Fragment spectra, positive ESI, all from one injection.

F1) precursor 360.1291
strong (>30%): 140.0706 [C7H10NO2+] 163.0390 [C9H7O3+ loss of C6H15NO6] 198.0761 [C9H12NO4+ loss of C6H10O5]
medium (5-30%): 85.0286 [C4H5O2+] 127.0404 131.0490 [C9H7O+] 141.0757 147.0441 [C9H7O2+] 163.0777 169.0257 180.0316 199.0819 215.0524
weak (<5%): 121.0656 123.0450 144.0820 145.0508 152.0355 164.0446 181.0516 197.0436 343.0873
Assignment: Ion C15H22NO9+, likely [M+H]+ of C15H21NO9; structure open. RT 1.5 min.

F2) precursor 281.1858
strong (>30%): 281.1856 [C15H25N2O3+ precursor]
medium (5-30%): 84.9599 121.0649 [C8H9O+ loss of C7H16N2O2] 164.0707 [C9H10NO2+ loss of C6H15NO] 167.1181 [C9H15N2O+ loss of C6H10O2] 263.1752 [C15H23N2O2+ loss of H2O] 264.1831 [C15H24N2O2+•]
weak (<5%): 89.0605 101.0961 [C6H13O+ loss of C9H12N2O2] 102.9701 113.0599 [C6H9O2+ loss of C9H16N2O] 138.0806 138.0929 147.0441 [C9H7O2+ loss of C6H18N2O] 208.1365 217.0783 232.1337 [C14H18NO2+ loss of CH7NO] 235.1806 [C14H23N2O+ loss of CH2O2] 239.0891 240.0917 264.1614 265.1183
Assignment: Ion formula C15H25N2O3+; adduct and structure open. RT 2.3 min.

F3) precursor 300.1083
strong (>30%): 85.0285 [C4H5O2+] 120.0444 [C7H6NO+ loss of C6H12O6] 138.0549 [C7H8NO2+ loss of C6H10O5]
medium (5-30%): 97.0295 121.0661 127.0407 [C9H5N+•] 132.0457 134.0621 140.0721 162.0574 198.0579 228.0676 264.0915
weak (<5%): 86.0326 109.0293 110.0608 121.0489 139.0602 145.0511 180.0673 182.0832 232.9305
Assignment: Ion C13H18NO7+, likely [M+H]+ of C13H17NO7; structure open. RT 1.3 min.
Candidates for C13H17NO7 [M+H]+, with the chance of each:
  O=C(O)c1ccccc1NC1OC(CO)C(O)C(O)C1O, p=36%
  anthraniloyl-O-glucose, Nc1ccccc1C(=O)OC1OC(CO)C(O)C(O)C1O, p=5%
  none of these, p=59%

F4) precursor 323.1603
strong (>30%): 144.0809 [C10H10N+ loss of C6H13NO5] 163.0390 [C9H7O3+ loss of C7H16N2O2]
medium (5-30%): 85.0285 [C4H5O2+] 145.0843 185.1074 [C12H13N2+ loss of C4H10O5] 276.1227 [C15H18NO4+ loss of CH5NO] 306.1384 307.0805 323.1642
weak (<5%): 81.0344 88.0393 109.0286 132.0824 145.0286 [C9H5O2+ loss of C7H18N2O3] 156.0810 161.0730 161.1070 174.0760 186.0939 258.1128 288.1217 305.1483 [C16H21N2O4+ loss of H2O]
Assignment: Ion C16H23N2O5+, likely [M+H]+ of C16H22N2O5; structure open. RT 1.5 min.
Candidates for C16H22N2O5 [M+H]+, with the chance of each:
  OCC1OC(O)C(NCCc2c[nH]c3ccccc23)C(O)C1O (in silico), p=9%
  O=CC(NCCc1c[nH]c2ccccc12)C(O)C(O)C(O)CO (in silico), p=3%
  OCC1OC(NCCc2c[nH]c3ccccc23)C(O)C(O)C1O (in silico), p=3%
  none of these, p=85%

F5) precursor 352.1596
strong (>30%): 85.0286 [C4H5O2+] 87.0078 [C3H3O3+] 97.0285 [C5H5O2+] 105.0183 [C3H5O4+] 109.0285 [C6H5O2+] 127.0391 [C6H7O3+] 145.0498 [C6H9O4+]
medium (5-30%): 81.0347 84.0445 99.0452 107.0870 121.0285 [C7H5O2+] 121.0662 159.0313 [C9H5NO2+•] 167.0728 [C12H9N+•] 177.0574 [C13H7N+•] 195.0651 230.1438 231.0503 256.0966 302.1010 [C13H18O8+•] 303.1108
Assignment: Ion C14H26NO9+, likely [M+NH4]+ of C14H22O9; structure open. RT 2.2 min.

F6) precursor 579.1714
strong (>30%): 283.0595 [C16H11O5+] 313.0699 [C17H13O6+] 337.0703 [C19H13O6+] 367.0813 [C20H15O7+] 379.0811 415.1027 [C21H19O9+ loss of C6H12O5] 433.1129 [C21H21O10+ loss of C6H10O4]
medium (5-30%): 85.0285 [C4H5O2+] 284.0628 295.0594 [C17H11O5+] 309.0743 [C18H13O5+] 314.0732 323.0907 [C19H15O5+] 325.0699 [C18H13O6+] 338.0734 349.0705 361.0703 380.0845 397.0918 [C21H17O8+ loss of C6H14O6] 405.0967 423.1072 434.1167
Assignment: Ion C27H31O14+, likely [M+H]+ of C27H30O14; structure open. RT 2.4 min.

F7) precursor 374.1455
strong (>30%): 85.0285 [C4H5O2+] 91.0543 [C7H7+] 159.1170 [C12H15+] 177.1275 [C12H17O+ loss of C4H7NO8]
medium (5-30%): 81.0345 [C5H5O+] 87.0078 [C3H3O3+] 97.0285 [C5H5O2+] 99.0452 105.0183 [C3H5O4+] 109.0285 [C6H5O2+] 127.0391 [C6H7O3+] 145.0516 150.0569 159.0309 160.1226 166.0500 [C8H8NO3+] 177.0553 [C10H9O3+ loss of C6H15NO6] 178.0526 178.1335 194.0450 [C9H8NO4+ loss of C7H16O5] 231.0528 294.0336
Assignment: Ion formula C16H24NO9+; adduct and structure open. RT 2.3 min.

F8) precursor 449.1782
strong (>30%): 287.1248 [C15H20NaO4+ loss of C6H10O5] 449.1782 [C21H30NaO9+ precursor]
medium (5-30%): 288.1283 289.0702 [C13H14NaO6+ loss of C8H16O3]
weak (<5%): 85.0284 97.0648 133.0518 137.0232 147.0438 153.0181 163.0390 185.0420 195.1375 271.1064 287.1831 289.1285 303.0486
Assignment: Ion C21H30NaO9+, likely [M+Na]+ of C21H30O9; structure open. RT 2.5 min.

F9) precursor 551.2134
strong (>30%): 133.0648 [C9H9O+] 161.0599 [C10H9O2+] 191.0703 [C11H11O3+] 344.0573
medium (5-30%): 85.0292 [C4H5O2+] 105.0699 [C8H9+] 131.0506 147.0459 162.0654 166.0889 177.0328 192.0764 193.0858 [C11H13O3+] 224.0955 362.0735 447.3553 506.1208
weak (<5%): 130.0510 137.0611 163.0770 166.0512 284.1324
Assignment: Ion formula C27H35O12+; adduct and structure open. RT 2.3 min.

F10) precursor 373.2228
strong (>30%): 119.0856 [C9H11+] 133.1012 175.1482 [C13H19+ loss of C6H14O7]
medium (5-30%): 81.0701 [C6H9+] 85.0285 [C4H5O2+] 95.0857 [C7H11+] 134.1045 135.1168 [C10H15+] 166.0499 176.1515 193.1587 [C13H21O+ loss of C6H12O6] 194.0449
weak (<5%): 97.0283 [C5H5O2+] 99.0804 [C6H11O+] 105.0700 [C8H9+] 107.0855 [C8H11+] 119.0341 120.0905 127.0390 [C6H7O3+] 177.0545 211.1308 211.1690 [C13H23O2+ loss of C6H10O5]
Assignment: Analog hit: Linarionoside B | CC1=C(CCC(C)OC2OC(CO)C(O)C(O)C2O)C(C)(C)CC(O)C1 | [M+H]+ | delta -2.0157 | -H2. So [M+H]+ of C19H32O7. The formula is firmer than the structure. RT 2.5 min.

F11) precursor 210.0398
strong (>30%): 138.0547 [C7H8NO2+ loss of C2O3] 164.0342 [C8H6NO3+ loss of CH2O2] 165.0420 [C8H7NO3+•] 166.0503 [C8H8NO3+ loss of CO2] 167.0213 [C7H5NO4+•] 182.0448 [C8H8NO4+ loss of CO] 194.0446 210.0397 [C9H8NO5+ precursor]
medium (5-30%): 89.0606 98.9764 103.0755 108.0445 [C6H6NO+ loss of C3H2O4] 111.0326 121.0649 136.0410 150.0185 [C7H4NO3+ loss of C2H4O2] 151.0409 164.0727 179.0212 [C8H5NO4+•] 179.0490 183.0502 192.1016
Assignment: Best ion formula, uncertain: C9H8NO5+. RT 1.1 min.

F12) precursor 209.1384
strong (>30%): 89.0598 [C4H9O2+ loss of C5H12O3] 103.0754 [C5H11O2+ loss of C4H10O3] 182.0448
medium (5-30%): 104.0787 108.0445 121.0648 [C8H9O+ loss of CH12O4] 133.0860 136.0394 150.0186 165.0421 166.0384 167.0214 175.0436 192.1021 209.1381 [C9H21O5+ precursor]
weak (<5%): 84.9598 106.0287 111.0314 126.0549 147.1015 [C7H15O3+ loss of C2H6O2] 154.0496 183.0484
Assignment: Ion C9H21O5+, likely [M+H]+ of C9H20O5; structure open. Likely class: Organooxygen compounds. RT 1.2 min.
Candidates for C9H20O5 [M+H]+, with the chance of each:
  COCCOCCOCCOCCO, p=52%
  none of these, p=48%

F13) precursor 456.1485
strong (>30%): 163.0390 [C9H7O3+] 294.0942 [C12H17NNaO6+ loss of C6H10O5]
medium (5-30%): 157.0496 [C7H9O4+] 164.0430 171.0653 [C8H11O4+] 237.0076 295.0972 429.0711 456.1491 [C18H27NNaO11+ precursor]
weak (<5%): 111.0452 135.0460 145.0296 147.0461 153.0568 172.0696 255.0206 276.0871 294.0626 296.1037 393.0562 411.0663 439.0622
Assignment: Ion C18H27NNaO11+, likely [M+Na]+ of C18H27NO11; structure open. Another ion of the same compound would help confirm this. RT 1.1 min.

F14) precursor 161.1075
strong (>30%): 144.0808 [C10H10N+ loss of NH3]
medium (5-30%): 84.9598 116.9661 139.9822 145.0842
weak (<5%): 80.9452 102.9703 117.0698 135.0441 137.9870 138.9858 145.0285
Assignment: Ion C10H13N2+, likely [M+H]+ of C10H12N2; structure open. Likely class: Indoles and derivatives. RT 1.3 min.
Candidates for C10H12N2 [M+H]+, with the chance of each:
  Tryptamine, NCCc1c[nH]c2ccccc12, p=38%
  1-(1H-indol-3-yl)ethanamine, CC(N)c1c[nH]c2ccccc12, p=3%
  none of these, p=59%

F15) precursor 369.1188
strong (>30%): 145.0284 [C9H5O2+] 177.0545 [C10H9O3+ loss of C7H12O6]
medium (5-30%): 178.0578
weak (<5%): 89.0385 [C7H5+] 117.0334 [C8H5O+] 146.0317 149.0596 [C9H9O2+] 163.0390 164.0705 182.0810
Assignment: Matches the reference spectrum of 4-Feruloylquinic acid. Formula C17H20O9, ion [M+H]+, structure COc1cc(C=CC(=O)OC2C(O)CC(O)(C(=O)O)CC2O)ccc1O. Alternative with the same formula: Methyl chlorogenate (COC(=O)C1(O)CC(O)C(O)C(OC(=O)C=Cc2ccc(O)c(O)c2)C1). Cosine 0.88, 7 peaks. RT 1.8 min.

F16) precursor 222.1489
strong (>30%): 121.0648 [C8H9O+ loss of C5H11NO] 150.0914 [C9H12NO+ loss of C4H8O]
medium (5-30%): 91.0543 [C7H7+ loss of C6H13NO2] 119.0492 [C8H7O+ loss of C5H13NO] 122.0682 151.0949 155.9747 163.0391 177.9565 178.1230 [C11H16NO+ loss of C2H4O] 200.9719 222.1476 [C13H20NO2+ precursor]
weak (<5%): 93.0700 [C7H9+ loss of C6H11NO2] 113.9637 133.0650 135.0441 159.9690 165.0547 174.9935 176.9812 182.0447 199.9963
Assignment: Ion formula C13H20NO2+; adduct and structure open. RT 1.2 min.

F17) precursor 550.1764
strong (>30%): 166.0500 [C8H8NO3+]
medium (5-30%): 130.0501 [C5H8NO3+] 167.0536 177.0329 194.0449 [C9H8NO4+] 283.1537 [C15H23O5+]
weak (<5%): 85.0294 89.1076 95.0501 110.0612 122.0603 [C7H8NO+] 123.0443 [C7H7O2+] 136.0767 138.0565 195.0534 211.1352 226.0753 288.0687 306.0804 328.1544 387.1599 447.3535
Assignment: Ion C22H32NO15+, likely [M+H]+ of C22H31NO15; structure open. Likely class: Benzoxazines. RT 2.1 min.
Candidates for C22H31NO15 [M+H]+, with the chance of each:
  COc1ccc2c(c1)OC(OC1OC(CO)C(O)C(OC3OC(CO)C(O)C(O)C3O)C1O)C(=O)N2OC (in silico), p=9%
  COc1ccc2c(c1)OC(OC1OC(COC3OC(CO)C(O)C(O)C3O)C(O)C(O)C1O)C(=O)N2OC (in silico), p=3%
  none of these, p=88%

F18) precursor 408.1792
strong (>30%): 162.0220 [C5H8NO3S+] 262.1104 [C11H20NO4S+ loss of C5H10N2O3]
medium (5-30%): 83.0856 [C6H11+] 84.0450 [C4H6NO+] 116.0178 121.0659 132.0896 144.0112 [C5H6NO2S+] 147.0460 159.0840 [C8H15OS+] 209.1200 [C9H21O3S+ loss of C7H9N3O4] 210.1241 [C10H16N3O2+ loss of C6H14O5S] 275.0815 [C11H17NO5S+•] 279.1413 333.1486 [C14H25N2O5S+ loss of C2H5NO2]
weak (<5%): 85.0292 [C4H5O2+] 86.0971 130.0505 131.0866 149.0972 163.0271 247.0974
Assignment: Ion C16H30N3O7S+, likely [M+H]+ of C16H29N3O7S; structure open. Likely class: Carboxylic acids and derivatives. RT 1.8 min.
Candidates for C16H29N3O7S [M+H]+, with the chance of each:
  CCCC(CCO)SCC(NC(=O)CCC(N)C(=O)O)C(=O)NCC(=O)O, p=30%
  none of these, p=70%

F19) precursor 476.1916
strong (>30%): 177.0547 [C10H9O3+] 314.1379 [C18H20NO4+ loss of C6H10O5]
medium (5-30%): 121.0648 [C8H9O+] 145.0284 [C9H5O2+] 178.0581 315.1412
weak (<5%): 85.0286 117.0331 122.0679 146.0316 147.0440 163.0389 194.0816 447.3486
Assignment: Ion C24H30NO9+, likely [M+H]+ of C24H29NO9; structure open. Likely class: Organooxygen compounds. RT 2.5 min.
Candidates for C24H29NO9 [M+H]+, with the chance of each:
  COc1cc(C=CC(=O)NCCc2ccc(O)cc2)ccc1OC1OC(CO)C(O)C(O)C1O, p=47%
  N-feruloyl tyramine-4-O-glucoside, COc1cc(C=CC(=O)NCCc2ccc(OC3OC(CO)C(O)C(O)C3O)cc2)ccc1O, p=30%
  none of these, p=23%

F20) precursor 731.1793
strong (>30%): 377.0850
medium (5-30%): 147.0441 [C9H7O2+] 169.0260 [C9H6NaO2+] 231.0110 [C6H8NaO8+] 377.0452 378.0883
weak (<5%): 119.0494 137.0596 163.0391 170.0318 177.0543 185.0209 197.0421 215.0527 [C7H12NaO6+] 232.0151 359.0742 378.0481 379.0910
Assignment: Ion formula C32H36NaO18+; adduct and structure open. RT 1.8 min.

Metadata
Organism: Zea mays with Bacillus subtilis
MS platform: Q-Exactive
Preparation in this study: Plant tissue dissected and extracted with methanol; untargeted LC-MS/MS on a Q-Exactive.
Material: corn plant tissue
Treatment: Bacillus subtilis inoculation
Extract: methanol
Dataset: Corn-Bacillus Interaction V
Repository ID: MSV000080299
